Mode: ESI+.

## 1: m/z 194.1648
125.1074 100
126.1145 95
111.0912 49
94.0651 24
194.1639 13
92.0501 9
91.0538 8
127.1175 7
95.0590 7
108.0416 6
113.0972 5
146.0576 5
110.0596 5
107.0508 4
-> Composition C11H20N3+; not identified further. Confidence 0.99. Observed at 1.5 min.
Annotated peaks: 194.1639 = precursor; 125.1074 = C7H13N2+ (C4H7N lost); 111.0912 = C6H11N2+ (C5H9N lost); 94.0651 = C6H8N+; 92.0501 = C6H6N+; 91.0538 = C7H7+

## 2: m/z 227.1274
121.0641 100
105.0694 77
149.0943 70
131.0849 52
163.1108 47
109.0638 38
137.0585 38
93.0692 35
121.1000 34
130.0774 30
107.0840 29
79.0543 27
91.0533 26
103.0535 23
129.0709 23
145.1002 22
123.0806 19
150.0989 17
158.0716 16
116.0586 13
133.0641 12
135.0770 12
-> Ion C12H19O4+, likely [M+H]+ of C12H18O4; structure open. Confidence 0.97. Observed at 1.8 min.
Structure candidates for C12H18O4 [M+H]+, most likely first: 0.10 acremine A, CC(C)(O)C=CC1=CC(=O)C(C)(O)CC1O; 0.90 other
Annotated peaks: 163.1108 = C11H15O+ (CH2O2 + H2O lost); 158.0716 = C11H10O+•; 145.1002 = C11H13+ (CH6O4 lost); 137.0585 = C8H9O2+ (C4H10O2 lost); 133.0641 = C9H9O+ (C3H10O3 lost); 131.0849 = C10H11+ (C2H8O4 lost); 130.0774 = C10H10+•; 123.0806 = C8H11O+; 121.1000 = C9H13+; 121.0641 = C8H9O+; 109.0638 = C7H9O+; 105.0694 = C8H9+; 103.0535 = C8H7+; 93.0692 = C7H9+; 91.0533 = C7H7+; 79.0543 = C6H7+

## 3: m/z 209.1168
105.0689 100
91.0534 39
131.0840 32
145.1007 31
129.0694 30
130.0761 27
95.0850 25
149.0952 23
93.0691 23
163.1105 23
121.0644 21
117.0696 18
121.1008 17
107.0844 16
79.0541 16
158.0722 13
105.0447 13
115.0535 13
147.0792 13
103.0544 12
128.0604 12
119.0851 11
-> Composition C12H17O3+; not identified further. Confidence 1.00. Observed at 2.2 min.
Annotated peaks: 163.1105 = C11H15O+ (CH2O2 lost); 158.0722 = C11H10O+•; 149.0952 = C10H13O+ (C2H4O2 lost); 147.0792 = C10H11O+ (C2H6O2 lost); 145.1007 = C11H13+ (CH2O2 + H2O lost); 129.0694 = C10H9+ (C2H8O3 lost); 121.1008 = C9H13+ (C3H4O3 lost); 121.0644 = C8H9O+ (C4H8O2 lost); 119.0851 = C9H11+ (C3H6O3 lost); 117.0696 = C9H9+ (C3H8O3 lost); 115.0535 = C9H7+ (C3H10O3 lost); 107.0844 = C8H11+; 105.0689 = C8H9+; 103.0544 = C8H7+; 95.0850 = C7H11+; 93.0691 = C7H9+; 91.0534 = C7H7+; 79.0541 = C6H7+

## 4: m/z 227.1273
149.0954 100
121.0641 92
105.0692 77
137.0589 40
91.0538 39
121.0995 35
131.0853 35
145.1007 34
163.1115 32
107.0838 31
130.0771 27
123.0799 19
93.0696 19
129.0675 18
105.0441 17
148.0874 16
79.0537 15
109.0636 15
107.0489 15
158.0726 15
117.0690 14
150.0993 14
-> Ion C12H19O4+, likely [M+H]+ of C12H18O4; structure open. Confidence 0.98. Observed at 2.2 min.
Structure candidates for C12H18O4 [M+H]+, most likely first: 0.10 acremine A, CC(C)(O)C=CC1=CC(=O)C(C)(O)CC1O; 0.90 other
Annotated peaks: 163.1115 = C11H15O+ (CH2O2 + H2O lost); 158.0726 = C11H10O+•; 149.0954 = C10H13O+ (C2H6O3 lost); 148.0874 = C10H12O+•; 145.1007 = C11H13+ (CH6O4 lost); 137.0589 = C8H9O2+ (C4H10O2 lost); 131.0853 = C10H11+ (C2H8O4 lost); 130.0771 = C10H10+•; 123.0799 = C8H11O+; 121.0641 = C8H9O+; 117.0690 = C9H9+; 109.0636 = C7H9O+; 107.0489 = C7H7O+; 105.0692 = C8H9+; 93.0696 = C7H9+; 91.0538 = C7H7+; 79.0537 = C6H7+

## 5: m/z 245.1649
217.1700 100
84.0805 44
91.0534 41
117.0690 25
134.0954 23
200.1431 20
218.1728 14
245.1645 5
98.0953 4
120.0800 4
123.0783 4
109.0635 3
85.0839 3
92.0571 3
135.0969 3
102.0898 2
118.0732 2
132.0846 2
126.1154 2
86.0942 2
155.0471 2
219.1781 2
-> Ion C15H21N2O+, likely [M+H]+ of C15H20N2O; structure open. Likely class: Carboxylic acids and derivatives. Confidence 0.97. Observed at 2.3 min.
Structure candidates for C15H20N2O [M+H]+, most likely first: 0.36 Verruculotoxin, OC1=NC(Cc2ccccc2)CN2CCCCC12; 0.64 other
Annotated peaks: 245.1645 = precursor; 217.1700 = C14H21N2+ (CO lost); 200.1431 = C14H18N+ (CH3NO lost); 134.0954 = C9H12N+; 117.0690 = C9H9+; 98.0953 = C6H12N+; 91.0534 = C7H7+; 84.0805 = C5H10N+

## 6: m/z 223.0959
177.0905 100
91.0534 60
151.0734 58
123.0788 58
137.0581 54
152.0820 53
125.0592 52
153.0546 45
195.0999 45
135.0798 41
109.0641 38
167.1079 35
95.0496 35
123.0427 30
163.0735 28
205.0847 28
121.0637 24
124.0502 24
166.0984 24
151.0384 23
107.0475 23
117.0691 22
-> Composition C12H15O4+; not identified further. Confidence 0.99. Observed at 2.7 min.
Annotated peaks: 205.0847 = C12H13O3+ (H2O lost); 177.0905 = C11H13O2+ (CH2O2 lost); 166.0984 = C10H14O2+•; 153.0546 = C8H9O3+ (C4H6O lost); 152.0820 = C9H12O2+•; 151.0384 = C8H7O3+ (C4H8O lost); 135.0798 = C9H11O+ (C3H4O3 lost); 125.0592 = C7H9O2+ (C5H6O2 lost); 123.0427 = C7H7O2+; 121.0637 = C8H9O+; 117.0691 = C9H9+; 109.0641 = C7H9O+; 95.0496 = C6H7O+; 91.0534 = C7H7+

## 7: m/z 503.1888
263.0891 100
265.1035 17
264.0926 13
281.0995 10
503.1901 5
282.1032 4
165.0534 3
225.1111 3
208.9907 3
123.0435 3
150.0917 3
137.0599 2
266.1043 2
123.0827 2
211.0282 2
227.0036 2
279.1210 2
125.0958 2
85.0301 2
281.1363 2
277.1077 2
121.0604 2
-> Composition C24H32NaO10+; not identified further. Confidence 0.97. Observed at 2.7 min.
Annotated peaks: 503.1901 = precursor; 281.0995 = C12H18NaO6+; 265.1035 = C12H18NaO5+; 263.0891 = C12H16NaO5+

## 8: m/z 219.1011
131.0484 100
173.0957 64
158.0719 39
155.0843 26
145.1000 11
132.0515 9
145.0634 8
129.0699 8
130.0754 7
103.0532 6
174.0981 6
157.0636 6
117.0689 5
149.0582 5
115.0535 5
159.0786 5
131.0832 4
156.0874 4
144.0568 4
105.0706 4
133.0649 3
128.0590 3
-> Ion C13H15O3+, likely [M+H]+ of C13H14O3; structure open. Confidence 0.90. Observed at 2.8 min.
Annotated peaks: 173.0957 = C12H13O+ (CH2O2 lost); 158.0719 = C11H10O+•; 157.0636 = C11H9O+ (C2H6O2 lost); 155.0843 = C12H11+ (CH2O2 + H2O lost); 145.1000 = C11H13+ (C2H2O3 lost); 145.0634 = C10H9O+ (C3H6O2 lost); 131.0484 = C9H7O+ (C4H8O2 lost); 129.0699 = C10H9+ (C3H6O3 lost); 117.0689 = C9H9+; 115.0535 = C9H7+; 103.0532 = C8H7+

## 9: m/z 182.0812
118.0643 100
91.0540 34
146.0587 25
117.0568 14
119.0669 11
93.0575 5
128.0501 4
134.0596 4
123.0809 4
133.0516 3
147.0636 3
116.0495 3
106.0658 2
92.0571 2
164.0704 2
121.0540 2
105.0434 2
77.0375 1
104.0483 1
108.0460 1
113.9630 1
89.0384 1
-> Ion C9H12NO3+, likely [M+H]+ of C9H11NO3; structure open. Confidence 0.99. Observed at 2.9 min.
Structure candidates for C9H11NO3 [M+H]+, most likely first: 0.23 O=C(O)c1ccccc1NCCO; 0.77 other
Annotated peaks: 146.0587 = C9H8NO+ (2 H2O lost); 134.0596 = C8H8NO+ (CH4O2 lost); 118.0643 = C8H8N+ (CH2O2 + H2O lost); 117.0568 = C8H7N+•; 91.0540 = C7H7+ (C2H5NO3 lost)

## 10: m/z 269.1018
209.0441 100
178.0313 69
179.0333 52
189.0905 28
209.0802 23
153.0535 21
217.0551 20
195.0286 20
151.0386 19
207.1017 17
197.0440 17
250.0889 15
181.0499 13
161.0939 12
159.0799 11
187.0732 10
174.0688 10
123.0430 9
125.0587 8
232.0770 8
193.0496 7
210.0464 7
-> Ion C13H17O6+, likely [M+H]+ of C13H16O6; structure open. Confidence 0.96. Observed at 3.2 min.
Annotated peaks: 209.0802 = C11H13O4+ (C2H4O2 lost); 209.0441 = C10H9O5+ (C3H8O lost); 207.1017 = C12H15O3+ (CH2O3 lost); 197.0440 = C9H9O5+ (C4H8O lost); 195.0286 = C9H7O5+ (C4H10O lost); 193.0496 = C10H9O4+ (C3H8O2 lost); 189.0905 = C12H13O2+ (CH4O4 lost); 181.0499 = C9H9O4+ (C4H8O2 lost); 179.0333 = C9H7O4+ (C4H10O2 lost); 159.0799 = C11H11O+; 153.0535 = C8H9O3+; 151.0386 = C8H7O3+; 125.0587 = C7H9O2+; 123.0430 = C7H7O2+

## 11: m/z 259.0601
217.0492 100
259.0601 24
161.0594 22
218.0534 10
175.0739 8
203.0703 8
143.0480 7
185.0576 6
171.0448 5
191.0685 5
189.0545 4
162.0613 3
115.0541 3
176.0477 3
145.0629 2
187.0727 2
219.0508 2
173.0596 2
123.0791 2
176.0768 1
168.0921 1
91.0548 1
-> Ion C14H11O5+, likely [M+H]+ of C14H10O5; structure open. Confidence 0.98. Observed at 3.4 min.
Structure candidates for C14H10O5 [M+H]+, most likely first: 0.30 8,10-dihydroxy-5-methylbenzo[h]chromene-2,4-dione, Cc1cc2cc(O)cc(O)c2c2c1C(=O)CC(=O)O2; 0.70 other
Annotated peaks: 259.0601 = precursor; 217.0492 = C12H9O4+ (C2H2O lost); 203.0703 = C12H11O3+ (C2O2 lost); 175.0739 = C11H11O2+ (C3O3 lost); 161.0594 = C10H9O2+ (C4H2O3 lost); 143.0480 = C10H7O+

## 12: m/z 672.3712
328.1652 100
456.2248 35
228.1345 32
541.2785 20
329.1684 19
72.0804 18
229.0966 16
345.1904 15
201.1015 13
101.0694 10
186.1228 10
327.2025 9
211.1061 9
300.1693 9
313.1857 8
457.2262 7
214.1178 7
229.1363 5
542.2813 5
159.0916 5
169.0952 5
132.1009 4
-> Ion C33H50N7O8+, likely [M+H]+ of C33H49N7O8; structure open. Likely class: Carboxylic acids and derivatives. Confidence 0.99. Observed at 3.6 min.
Annotated peaks: 456.2248 = C25H32N2O6+•; 328.1652 = C18H22N3O3+; 327.2025 = C15H27N4O4+; 300.1693 = C17H22N3O2+; 229.0966 = C13H13N2O2+; 214.1178 = C9H16N3O3+; 201.1015 = C12H13N2O+; 186.1228 = C8H16N3O2+; 159.0916 = C10H11N2+; 132.1009 = C6H14NO2+; 72.0804 = C4H10N+

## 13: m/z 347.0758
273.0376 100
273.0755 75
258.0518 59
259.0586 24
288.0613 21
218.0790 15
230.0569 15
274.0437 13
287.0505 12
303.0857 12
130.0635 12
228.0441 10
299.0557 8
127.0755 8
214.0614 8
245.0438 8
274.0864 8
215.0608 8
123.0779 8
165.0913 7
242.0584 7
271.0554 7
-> Ion C17H15O8+, likely [M+H]+ of C17H14O8; structure open. Confidence 0.80. Observed at 3.6 min.
Annotated peaks: 303.0857 = C16H15O6+ (CO2 lost); 288.0613 = C15H12O6+•; 273.0755 = C15H13O5+ (C2H2O3 lost); 273.0376 = C14H9O6+ (C3H6O2 lost); 259.0586 = C14H11O5+ (C3H4O3 lost); 258.0518 = C14H10O5+•; 245.0438 = C13H9O5+; 230.0569 = C13H10O4+•

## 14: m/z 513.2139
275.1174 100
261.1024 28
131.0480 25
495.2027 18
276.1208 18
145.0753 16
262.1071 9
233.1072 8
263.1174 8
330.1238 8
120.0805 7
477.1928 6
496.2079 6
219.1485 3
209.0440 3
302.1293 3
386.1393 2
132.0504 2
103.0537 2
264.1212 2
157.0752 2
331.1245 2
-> Ion C29H29N4O5+, likely [M+H]+ of C29H28N4O5; structure open. Likely class: Carboxylic acids and derivatives. Confidence 0.99. Observed at 3.7 min.
Annotated peaks: 495.2027 = C29H27N4O4+ (H2O lost); 275.1174 = C18H15N2O+; 263.1174 = C17H15N2O+; 261.1024 = C17H13N2O+; 233.1072 = C16H13N2+; 145.0753 = C9H9N2+; 131.0480 = C9H7O+; 120.0805 = C8H10N+

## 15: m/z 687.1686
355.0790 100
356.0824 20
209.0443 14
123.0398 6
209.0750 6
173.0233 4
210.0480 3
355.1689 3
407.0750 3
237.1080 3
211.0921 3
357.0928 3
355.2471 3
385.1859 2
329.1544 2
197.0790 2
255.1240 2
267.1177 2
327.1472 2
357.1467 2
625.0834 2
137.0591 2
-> Composition C34H32NaO14+; not identified further. Likely class: Benzene and substituted derivatives. Confidence 0.98. Observed at 3.8 min.
Annotated peaks: 355.0790 = C19H15O7+; 209.0443 = C10H9O5+

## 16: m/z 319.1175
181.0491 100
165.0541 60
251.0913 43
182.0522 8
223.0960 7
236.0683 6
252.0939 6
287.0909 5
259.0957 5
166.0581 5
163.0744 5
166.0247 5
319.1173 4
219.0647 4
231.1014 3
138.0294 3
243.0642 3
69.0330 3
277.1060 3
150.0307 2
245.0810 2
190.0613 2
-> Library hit: Dechlorogriseofulvin; C17H18O6; [M+H]+; C1=C(OC)C2(Oc3cc(OC)cc(OC)c3C2=O)C(C)CC1=O. Belongs to Organoheterocyclic compounds > Benzofurans. Observed at 3.8 min.
Annotated peaks: 319.1173 = precursor; 287.0909 = C16H15O5+ (CH4O lost); 277.1060 = C15H17O5+ (C2H2O lost); 259.0957 = C15H15O4+ (C2H4O2 lost); 251.0913 = C13H15O5+ (C4H4O lost); 245.0810 = C14H13O4+ (C3H6O2 lost); 243.0642 = C14H11O4+ (C3H8O2 lost); 231.1014 = C14H15O3+ (C3H4O3 lost); 223.0960 = C12H15O4+ (C5H4O2 lost); 219.0647 = C12H11O4+; 181.0491 = C9H9O4+; 165.0541 = C9H9O3+; 163.0744 = C10H11O2+

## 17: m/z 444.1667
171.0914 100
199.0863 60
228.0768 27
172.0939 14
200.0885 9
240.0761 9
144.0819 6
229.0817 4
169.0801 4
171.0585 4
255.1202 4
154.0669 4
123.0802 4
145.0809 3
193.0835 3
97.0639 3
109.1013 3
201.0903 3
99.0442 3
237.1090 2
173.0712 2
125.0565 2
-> Ion C24H22N5O4+, likely [M+H]+ of C24H21N5O4; structure open. Likely class: Diazanaphthalenes. Confidence 0.90. Observed at 3.8 min.
Structure candidates for C24H21N5O4 [M+H]+, most likely first: 0.30 BRD-K35234321-001-01-9, CC1C(=O)N2c3ccccc3C3(O)CC4C(=O)NC(C)(c5nc6ccccc6c(=O)n54)N1C23; 0.04 CC1NC2N(C1=O)c1ccccc1C21CC2c3nc4ccccc4c(=O)n3C(O1)C(=O)N2C; 0.03 Fumiquinazoline, CC1NC2N(C1=O)c1ccccc1C21CC2C(=O)NC(C)(O1)c1nc3ccccc3c(=O)n12; 0.63 other
Annotated peaks: 240.0761 = C13H10N3O2+; 228.0768 = C12H10N3O2+; 199.0863 = C12H11N2O+; 171.0914 = C11H11N2+

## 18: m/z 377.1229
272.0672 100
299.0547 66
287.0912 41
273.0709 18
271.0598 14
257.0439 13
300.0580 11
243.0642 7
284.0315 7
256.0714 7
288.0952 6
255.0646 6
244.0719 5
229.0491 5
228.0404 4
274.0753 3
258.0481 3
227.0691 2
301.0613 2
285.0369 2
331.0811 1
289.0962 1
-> Level 3: related to the [M+H]+ ion of methyl asterrate, COC(=O)c1cc(O)cc(OC)c1Oc1cc(C)cc(O)c1C(=O)OC, with +CH2 (+14.0157 Da). Formula C19H20O8, [M+H]+. Most simply one more CH2 (methylated form or homolog), position undetermined. The link is tentative. Observed at 4.3 min.
Annotated peaks: 331.0811 = C17H15O7+ (C2H6O lost); 299.0547 = C16H11O6+ (C3H10O2 lost); 287.0912 = C16H15O5+ (C3H6O3 lost); 272.0672 = C15H12O5+•; 271.0598 = C15H11O5+; 257.0439 = C14H9O5+; 255.0646 = C15H11O4+; 243.0642 = C14H11O4+; 229.0491 = C13H9O4+; 227.0691 = C14H11O3+

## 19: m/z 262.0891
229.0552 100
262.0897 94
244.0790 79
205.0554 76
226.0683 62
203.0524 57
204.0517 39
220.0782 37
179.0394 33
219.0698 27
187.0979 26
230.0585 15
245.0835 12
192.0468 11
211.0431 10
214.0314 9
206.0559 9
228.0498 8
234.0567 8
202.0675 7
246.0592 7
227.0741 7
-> Ion C14H16NO2S+, likely [M+H]+ of C14H15NO2S; structure open. Confidence 0.95. Observed at 4.3 min.
Annotated peaks: 262.0897 = precursor; 244.0790 = C14H14NOS+ (H2O lost); 234.0567 = C12H12NO2S+ (C2H4 lost); 229.0552 = C13H11NOS+•; 226.0683 = C14H12NS+ (2 H2O lost); 220.0782 = C12H14NOS+ (C2H2O lost); 219.0698 = C12H13NOS+•; 214.0314 = C12H8NOS+ (C2H8O lost); 205.0554 = C11H11NOS+•; 203.0524 = C12H11OS+ (C2H5NO lost); 202.0675 = C12H12NS+ (C2H4O2 lost); 192.0468 = C10H10NOS+ (C4H6O lost); 187.0979 = C12H13NO+•; 179.0394 = C9H9NOS+•

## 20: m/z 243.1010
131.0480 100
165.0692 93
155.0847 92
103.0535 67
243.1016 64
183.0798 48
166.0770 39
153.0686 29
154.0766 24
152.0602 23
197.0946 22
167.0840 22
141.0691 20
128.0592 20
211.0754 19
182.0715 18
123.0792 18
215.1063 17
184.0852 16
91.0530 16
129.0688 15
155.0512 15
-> Ion C15H15O3+, likely [M+H]+ of C15H14O3; structure open. Confidence 0.99. Observed at 4.4 min.
Structure candidates for C15H14O3 [M+H]+, most likely first: 0.48 Penstyrylpyrone, COc1cc(C=Cc2ccccc2)oc(=O)c1C; 0.05 5-methoxy-7-[(E)-2-phenylethenyl]-3H-oxepin-2-one, COC1=CCC(=O)OC(C=Cc2ccccc2)=C1; 0.47 other
Annotated peaks: 243.1016 = precursor; 215.1063 = C14H15O2+ (CO lost); 211.0754 = C14H11O2+ (CH4O lost); 197.0946 = C14H13O+ (CH2O2 lost); 183.0798 = C13H11O+ (C2H4O2 lost); 182.0715 = C13H10O+•; 166.0770 = C13H10+•; 165.0692 = C13H9+ (C2H6O3 lost); 155.0847 = C12H11+ (C3H4O3 lost); 154.0766 = C12H10+•; 153.0686 = C12H9+ (C3H6O3 lost); 141.0691 = C11H9+; 131.0480 = C9H7O+; 129.0688 = C10H9+; 123.0792 = C8H11O+; 103.0535 = C8H7+; 91.0530 = C7H7+

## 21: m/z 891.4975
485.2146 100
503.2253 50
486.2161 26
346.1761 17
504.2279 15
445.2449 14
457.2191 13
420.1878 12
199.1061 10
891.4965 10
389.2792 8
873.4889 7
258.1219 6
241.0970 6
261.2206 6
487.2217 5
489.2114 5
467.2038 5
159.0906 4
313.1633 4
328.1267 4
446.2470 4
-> Ion C46H67N8O10+, likely [M+H]+ of C46H66N8O10; structure open. Confidence 0.95. Observed at 4.6 min.
Structure candidates, most likely first: 0.19 CCCCCC=CC=CC(O)CCCCCCCC(=O)NC(CCC(N)=O)C(=O)NC1C(=O)NCCC(=O)NC(Cc2c[nH]c3ccccc23)C(=O)NC(CO)C(=O)NCC(=O)OC1C as [M+H-H2O]+; 0.06 CCC=CCC=CCC=CCCCCCCCC(=O)NC(CCC(N)=O)C(=O)NC1C(=O)NCCC(=O)NC(Cc2c[nH]c3ccccc23)C(=O)NC(CO)C(=O)NCC(=O)OC1C as [M+H]+ (in silico); 0.75 other
Annotated peaks: 891.4965 = precursor; 503.2253 = C27H35O9+; 485.2146 = C27H33O8+; 445.2449 = C24H29N8O+; 389.2792 = C23H37N2O3+; 313.1633 = C16H25O6+; 261.2206 = C18H29O+; 241.0970 = C14H13N2O2+; 159.0906 = C10H11N2+

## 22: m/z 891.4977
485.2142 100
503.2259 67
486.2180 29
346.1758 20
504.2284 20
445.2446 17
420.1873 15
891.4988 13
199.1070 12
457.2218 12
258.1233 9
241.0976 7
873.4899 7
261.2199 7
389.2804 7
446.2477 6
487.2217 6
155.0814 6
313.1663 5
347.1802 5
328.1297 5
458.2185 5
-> Ion C46H67N8O10+, likely [M+H]+ of C46H66N8O10; structure open. Likely class: Peptidomimetics. Confidence 0.96. Observed at 5.0 min.
Structure candidates, most likely first: 0.19 CCCCCC=CC=CC(O)CCCCCCCC(=O)NC(CCC(N)=O)C(=O)NC1C(=O)NCCC(=O)NC(Cc2c[nH]c3ccccc23)C(=O)NC(CO)C(=O)NCC(=O)OC1C as [M+H-H2O]+; 0.06 CCC=CCC=CCC=CCCCCCCCC(=O)NC(CCC(N)=O)C(=O)NC1C(=O)NCCC(=O)NC(Cc2c[nH]c3ccccc23)C(=O)NC(CO)C(=O)NCC(=O)OC1C as [M+H]+ (in silico); 0.75 other
Annotated peaks: 891.4988 = precursor; 420.1873 = C19H26N5O6+; 328.1297 = C18H14N7+; 261.2199 = C18H29O+; 258.1233 = C14H16N3O2+; 199.1070 = C9H15N2O3+; 155.0814 = C7H11N2O2+

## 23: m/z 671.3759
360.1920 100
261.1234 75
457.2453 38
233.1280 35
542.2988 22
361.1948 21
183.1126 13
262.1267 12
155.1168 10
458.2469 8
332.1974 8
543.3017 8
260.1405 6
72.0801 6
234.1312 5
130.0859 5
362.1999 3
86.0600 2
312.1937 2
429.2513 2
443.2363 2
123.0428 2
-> Ion C34H51N6O8+, likely [M+H]+ of C34H50N6O8; structure open. Likely class: Carboxylic acids and derivatives. Confidence 0.96. Observed at 5.0 min.
Annotated peaks: 542.2988 = C33H40N3O4+; 457.2453 = C26H35NO6+•; 360.1920 = C21H28O5+•; 261.1234 = C14H17N2O3+; 233.1280 = C13H17N2O2+; 183.1126 = C9H15N2O2+; 155.1168 = C8H15N2O+; 130.0859 = C6H12NO2+; 72.0801 = C4H10N+

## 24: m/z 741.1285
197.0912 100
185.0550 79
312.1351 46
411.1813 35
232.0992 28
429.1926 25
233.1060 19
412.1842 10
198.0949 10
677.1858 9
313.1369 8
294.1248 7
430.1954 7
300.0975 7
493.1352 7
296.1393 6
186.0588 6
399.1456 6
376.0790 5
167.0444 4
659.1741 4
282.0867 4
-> [M+H]+ of Preussiadin A 130040 (C32H32N6O7S4); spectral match. CC(C)C12C(=O)N3C4Nc5ccccc5C4(C45c6ccccc6NC4N4C(=O)C6(CO)N(C)C(=O)C4(C5O)S6=S)C(O)C3(C(=O)N1C)S2=S Alternative with the same formula: Leptosin C (CC(C)C12SSC3(C(=O)N1C)C(O)C1(C45c6ccccc6NC4N4C(=O)C6(CO)SSC4(C(=O)N6C)C5O)c4ccccc4NC1N3C2=O). (Organoheterocyclic compounds / Indoles and derivatives). Observed at 5.0 min.

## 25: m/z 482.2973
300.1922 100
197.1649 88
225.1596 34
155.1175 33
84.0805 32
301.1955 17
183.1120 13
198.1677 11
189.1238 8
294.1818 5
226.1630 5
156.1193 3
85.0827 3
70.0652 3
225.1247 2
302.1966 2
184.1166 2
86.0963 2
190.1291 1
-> Ion C23H40N5O6+, likely [M+H]+ of C23H39N5O6; structure open. Confidence 0.92. Observed at 5.2 min.
Annotated peaks: 225.1596 = C12H21N2O2+; 197.1649 = C11H21N2O+; 183.1120 = C9H15N2O2+; 155.1175 = C8H15N2O+; 84.0805 = C5H10N+

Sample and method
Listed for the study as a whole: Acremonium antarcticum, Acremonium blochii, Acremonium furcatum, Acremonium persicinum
MS platform: impact HD
Preparation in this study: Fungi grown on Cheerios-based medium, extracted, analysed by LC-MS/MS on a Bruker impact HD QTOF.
Method: LC-MS/MS, Bruker impact HD
Medium: Cheerios-based medium
Dataset: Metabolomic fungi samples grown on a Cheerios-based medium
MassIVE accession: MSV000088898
